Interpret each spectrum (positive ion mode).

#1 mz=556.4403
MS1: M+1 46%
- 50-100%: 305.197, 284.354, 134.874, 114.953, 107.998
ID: Not annotated. Observed at 3.2 min. Collision energy 50.

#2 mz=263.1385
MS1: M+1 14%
- 50-100%: 263.139 [precursor], 204.065 [C11H10NO3+ (loss of C3H9N)], 176.071 [C10H10NO2+ (loss of C4H9NO)], 158.060 [C10H8NO+ (loss of C4H11NO2)], 132.044 [C8H6NO+ (loss of C6H13NO2)], 130.065 [C9H8N+ (loss of C5H11NO3)], 60.081 [C3H10N+]
- 15-50%: 186.055 [C11H8NO2+ (loss of C3H11NO)], 148.075 [C9H10NO+ (loss of C5H9NO2)]
- 4-15%: 58.065 [C3H8N+]
ID: Ion formula C14H19N2O3+; adduct and structure open. Observed at 3.2 min. Collision energy 50.
Candidates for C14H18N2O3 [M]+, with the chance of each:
- C[N+](C)(C)C(Cc1c[nH]c2ccc(O)cc12)C(=O)[O-] (30%)
- something else (70%)

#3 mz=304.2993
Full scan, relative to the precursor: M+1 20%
- 50-100%: 304.300 [precursor], 91.054 [C7H7+]
- 15-50%: 212.237 [C14H30N+ (loss of C7H8)], 58.065 [C3H8N+]
ID: Ion formula C21H38N+; adduct and structure open. Class: Benzene and substituted derivatives. Observed at 3.2 min. Collision energy 50.

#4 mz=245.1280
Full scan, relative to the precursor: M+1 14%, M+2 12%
- 50-100%: 245.129 [precursor]
- 15-50%: 59.073, 58.065 [C3H8N+ (loss of C11H9NO2)]
- 4-15%: 200.146, 145.050, 130.066 [C9H8N+ (loss of C5H9NO2)]
ID: Ion formula C14H17N2O2+; adduct and structure open. Observed at 3.2 min. Collision energy 50.

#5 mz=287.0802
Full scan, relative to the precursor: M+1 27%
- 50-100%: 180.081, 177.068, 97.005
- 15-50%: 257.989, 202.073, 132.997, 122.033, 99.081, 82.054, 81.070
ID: Unknown. Observed at 3.2 min. Collision energy 50.

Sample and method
Sample origin: Homo sapiens (uninfected)
Mass spectrometer: Thermo Orbitrap Exploris 240
Sample metadata: material: red blood cells; treatment: vehicle (DMSO); health: uninfected; time: 12 h; chromatography: HILIC; Atlantis Premier BEH Z-HILIC (100 x 2.1mm, 1.7um)
Dataset: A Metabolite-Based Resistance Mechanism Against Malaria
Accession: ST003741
